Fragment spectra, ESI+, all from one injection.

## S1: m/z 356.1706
mz[87.0442]=21 [C4H7O2+]
mz[215.1072]=22 [C14H15O2+]
mz[229.1225]=29 [C15H17O2+]
mz[257.1175]=28 [C16H17O3+ loss of CH9NO4]
mz[261.1125]=18 [C15H17O4+ loss of C2H9NO3]
mz[275.0922]=20 [C15H15O5+ loss of C2H11NO2]
mz[275.1280]=52 [C16H19O4+ loss of CH7NO3]
mz[293.1024]=21 [C15H17O6+ loss of C2H9NO]
mz[293.1389]=35 [C16H21O5+ loss of CH5NO2]
mz[303.1231]=54 [C17H19O5+ loss of 2 H2O + NH3]
mz[303.1593]=26
mz[321.0969]=38
mz[321.1336]=100 [C17H21O6+ loss of H2O + NH3]
mz[321.1699]=24
mz[338.1250]=19
mz[339.1075]=29
mz[339.1451]=75 [C17H23O7+ loss of NH3]
mz[356.1743]=29 [C17H26NO7+ (precursor)]
Assignment: Ion formula C17H26NO7+; adduct and structure open. Confidence 1.00. Eluted at 4.4 min.

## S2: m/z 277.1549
mz[130.0652]=5 [C9H8N+]
mz[138.0914]=7 [C8H12NO+]
mz[147.1169]=7 [C11H15+]
mz[157.0762]=45 [C10H9N2+]
mz[158.0603]=6 [C10H8NO+]
mz[161.1327]=8 [C12H17+]
mz[171.1170]=5 [C13H15+]
mz[175.0871]=13 [C10H11N2O+]
mz[189.1274]=6 [C13H17O+ loss of C2H4N2O2]
mz[190.1228]=16 [C12H16NO+ loss of C3H5NO2]
mz[204.1385]=13 [C13H18NO+ loss of C2H3NO2]
mz[217.0988]=19
mz[232.1335]=83 [C14H18NO2+ loss of CH3NO]
mz[235.1094]=6
mz[245.0932]=5
mz[259.1073]=14
mz[259.1425]=8
mz[277.1549]=100 [C15H21N2O3+ (precursor)]
Assignment: Tentative composition C15H21N2O3+. Confidence 0.62. Eluted at 4.5 min.

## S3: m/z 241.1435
mz[81.0701]=5 [C6H9+]
mz[85.0286]=16 [C4H5O2+]
mz[101.0234]=80 [C4H5O3+]
mz[107.0856]=12 [C8H11+]
mz[109.0649]=10 [C7H9O+]
mz[121.0649]=9 [C8H9O+]
mz[121.1012]=13 [C9H13+]
mz[123.0805]=6 [C8H11O+]
mz[123.1168]=35 [C9H15+]
mz[125.0962]=8 [C8H13O+]
mz[139.1117]=7 [C9H15O+]
mz[149.0964]=4 [C10H13O+ loss of C3H8O3]
mz[165.0911]=19 [C10H13O2+ loss of C3H8O2]
mz[167.0704]=6 [C9H11O3+ loss of C4H10O]
mz[181.0861]=4 [C10H13O3+ loss of C3H8O]
mz[205.1224]=6 [C13H17O2+ loss of 2 H2O]
mz[223.1330]=100 [C13H19O3+ loss of H2O]
mz[241.1434]=43 [C13H21O4+ (precursor)]
Assignment: Ion C13H21O4+, likely [M+H]+ of C13H20O4; structure open. Confidence 0.95. Eluted at 4.5 min.

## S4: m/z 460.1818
mz[273.1125]=42
mz[287.1282]=37 [C17H19O4+]
mz[301.1075]=39 [C17H17O5+]
mz[315.1232]=37 [C18H19O5+]
mz[319.1181]=47 [C17H19O6+]
mz[333.1339]=47 [C18H21O6+]
mz[347.1128]=52 [C18H19O7+]
mz[361.1282]=72 [C19H21O7+ loss of CH9NO4]
mz[361.1659]=36
mz[365.1231]=52 [C18H21O8+ loss of C2H9NO3]
mz[379.1393]=100 [C19H23O8+ loss of CH7NO3]
mz[389.1225]=55 [C20H21O8+ loss of H9NO3]
mz[389.1617]=38
mz[393.1166]=38
mz[397.1519]=45
mz[407.1332]=99 [C20H23O9+ loss of 2 H2O + NH3]
mz[407.1729]=50
mz[425.1424]=93
Assignment: Ion C20H30NO11+, likely [M+NH4]+ of C20H26O11; structure open. Confidence 0.97. Eluted at 4.4 min.

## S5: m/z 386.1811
mz[217.1223]=20 [C14H17O2+]
mz[231.1018]=19
mz[245.1175]=27 [C15H17O3+]
mz[259.1332]=26 [C16H19O3+]
mz[273.1125]=21 [C16H17O4+]
mz[287.1280]=44 [C17H19O4+ loss of CH9NO4]
mz[291.1232]=22 [C16H19O5+ loss of C2H9NO3]
mz[305.1021]=29 [C16H17O6+ loss of C2H11NO2]
mz[305.1387]=59 [C17H21O5+ loss of CH7NO3]
mz[315.1229]=32 [C18H19O5+ loss of H9NO3]
mz[323.1126]=31 [C16H19O7+ loss of C2H9NO]
mz[323.1496]=32 [C17H23O6+ loss of CH5NO2]
mz[333.0966]=21
mz[333.1337]=74 [C18H21O6+ loss of 2 H2O + NH3]
mz[351.1070]=47
mz[351.1446]=100 [C18H23O7+ loss of H2O + NH3]
mz[369.1174]=25
mz[369.1552]=46 [C18H25O8+ loss of NH3]
Assignment: Ion C18H28NO8+, likely [M+NH4]+ of C18H24O8; structure open. Confidence 0.98. Eluted at 4.4 min.

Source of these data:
Source given for the study: environmental samples
MS platform: Q Exactive
Study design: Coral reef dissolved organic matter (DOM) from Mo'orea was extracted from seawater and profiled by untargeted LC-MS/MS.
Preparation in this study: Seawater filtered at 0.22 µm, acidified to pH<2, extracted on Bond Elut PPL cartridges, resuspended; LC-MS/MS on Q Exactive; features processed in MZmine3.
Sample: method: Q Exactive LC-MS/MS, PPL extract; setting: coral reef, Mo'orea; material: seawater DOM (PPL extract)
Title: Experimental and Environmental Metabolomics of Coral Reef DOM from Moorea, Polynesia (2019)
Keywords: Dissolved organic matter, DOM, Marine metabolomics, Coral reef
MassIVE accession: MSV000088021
